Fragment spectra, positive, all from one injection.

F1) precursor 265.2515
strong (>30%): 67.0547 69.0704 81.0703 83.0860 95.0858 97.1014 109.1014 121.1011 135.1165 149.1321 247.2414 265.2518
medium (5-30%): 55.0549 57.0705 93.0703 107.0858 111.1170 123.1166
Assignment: The ion is C18H33O+. Class: Fatty Acyls. Estimated probability 1.00. It comes off at 680 s.

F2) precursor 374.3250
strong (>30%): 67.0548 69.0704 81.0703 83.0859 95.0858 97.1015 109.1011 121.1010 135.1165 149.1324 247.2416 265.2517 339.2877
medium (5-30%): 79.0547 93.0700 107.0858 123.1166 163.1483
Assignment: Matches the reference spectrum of MG 18:1: C21H40O4, ion [M+NH4]+. It comes off at 680 s.

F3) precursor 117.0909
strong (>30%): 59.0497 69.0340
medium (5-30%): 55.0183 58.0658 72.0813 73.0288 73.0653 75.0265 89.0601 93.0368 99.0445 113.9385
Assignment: The ion is C6H13O2+. Possibly formed in the source. Estimated probability 0.97. It comes off at 680 s.

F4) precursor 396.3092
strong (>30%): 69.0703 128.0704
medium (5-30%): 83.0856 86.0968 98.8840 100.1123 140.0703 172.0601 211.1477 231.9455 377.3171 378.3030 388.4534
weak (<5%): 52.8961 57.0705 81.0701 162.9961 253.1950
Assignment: The ion is C23H42NO4+. Estimated probability 1.00. It comes off at 684 s.

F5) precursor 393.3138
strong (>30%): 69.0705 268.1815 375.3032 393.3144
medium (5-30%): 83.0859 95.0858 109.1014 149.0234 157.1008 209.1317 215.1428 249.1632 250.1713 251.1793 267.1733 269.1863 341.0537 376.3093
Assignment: The ion is C28H41O+. Estimated probability 0.96. It comes off at 685 s.

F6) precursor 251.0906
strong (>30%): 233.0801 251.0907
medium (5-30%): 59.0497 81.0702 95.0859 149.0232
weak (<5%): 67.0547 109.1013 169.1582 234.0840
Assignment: C13H15O5+; most likely C13H14O5 as [M+H]+. No structure assigned. Estimated probability 0.93. It comes off at 686 s.
Structure candidates for C13H14O5 [M+H]+, most likely first: Citrinin, CC1=c2c(C)c(O)c(C(=O)O)c(O)c2=COC1C 0.28; 4-(1,3-benzodioxol-5-yl)-3,3-dimethyl-4-oxobutanoic acid, CC(C)(CC(=O)O)C(=O)c1ccc2c(c1)OCO2 0.05; 4-(1,3-benzodioxol-5-yl)-2,3-dimethyl-4-oxobutanoic acid, CC(C(=O)O)C(C)C(=O)c1ccc2c(c1)OCO2 0.05; 4-(1,3-benzodioxol-5-yl)-2,2-dimethyl-4-oxobutanoic acid, CC(C)(CC(=O)c1ccc2c(c1)OCO2)C(=O)O 0.05; other 0.57

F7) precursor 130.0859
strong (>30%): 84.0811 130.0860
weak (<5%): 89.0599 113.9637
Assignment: C6H12NO2+; most likely C6H11NO2 as [M+H]+. No structure assigned. Estimated probability 0.94. It comes off at 688 s.

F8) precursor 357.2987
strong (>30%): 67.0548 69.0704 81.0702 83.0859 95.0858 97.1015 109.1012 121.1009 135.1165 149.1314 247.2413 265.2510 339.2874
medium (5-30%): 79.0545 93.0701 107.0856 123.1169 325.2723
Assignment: [M+H]+ of MG 18:1, C21H40O4. Estimated probability 0.95. It comes off at 691 s.

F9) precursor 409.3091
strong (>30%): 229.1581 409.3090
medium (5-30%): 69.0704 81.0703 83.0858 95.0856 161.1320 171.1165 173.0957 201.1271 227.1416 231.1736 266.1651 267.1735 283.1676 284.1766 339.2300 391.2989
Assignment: Tentative composition C28H41O2+. Estimated probability 0.56. It comes off at 697 s.

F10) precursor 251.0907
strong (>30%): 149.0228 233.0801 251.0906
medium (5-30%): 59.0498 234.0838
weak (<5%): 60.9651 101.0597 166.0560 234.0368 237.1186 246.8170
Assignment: C13H15O5+; most likely C13H14O5 as [M+H]+. No structure assigned. Estimated probability 0.95. It comes off at 697 s.
Structure candidates for C13H14O5 [M+H]+, most likely first: Citrinin, CC1=c2c(C)c(O)c(C(=O)O)c(O)c2=COC1C 0.29; 4-(1,3-benzodioxol-5-yl)-3,3-dimethyl-4-oxobutanoic acid, CC(C)(CC(=O)O)C(=O)c1ccc2c(c1)OCO2 0.05; 4-(1,3-benzodioxol-5-yl)-2,3-dimethyl-4-oxobutanoic acid, CC(C(=O)O)C(C)C(=O)c1ccc2c(c1)OCO2 0.05; 4-(1,3-benzodioxol-5-yl)-2,2-dimethyl-4-oxobutanoic acid, CC(C)(CC(=O)c1ccc2c(c1)OCO2)C(=O)O 0.05; other 0.56

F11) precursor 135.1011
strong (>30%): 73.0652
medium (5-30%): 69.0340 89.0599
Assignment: The ion is C6H15O3+. Estimated probability 1.00. It comes off at 699 s.

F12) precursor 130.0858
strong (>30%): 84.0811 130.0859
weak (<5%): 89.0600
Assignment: C6H12NO2+; most likely C6H11NO2 as [M+H]+. No structure assigned. Class: Carboxylic acids and derivatives. Estimated probability 0.97. It comes off at 699 s.
Structure candidates for C6H11NO2 [M+H]+, most likely first: cycloleucine, NC1(C(=O)O)CCCC1 0.08; Pipecolic acid, O=C(O)C1CCCCN1 0.04; other 0.88

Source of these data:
Listed for the study as a whole: Bacteria, Fungi
MS platform: Q Exactive Plus
Study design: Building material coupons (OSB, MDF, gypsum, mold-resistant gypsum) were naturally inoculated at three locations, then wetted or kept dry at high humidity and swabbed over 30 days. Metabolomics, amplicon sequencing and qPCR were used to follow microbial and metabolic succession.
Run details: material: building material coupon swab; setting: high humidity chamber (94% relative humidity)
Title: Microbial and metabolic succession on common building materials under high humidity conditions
Tags: metabolomics, built environment
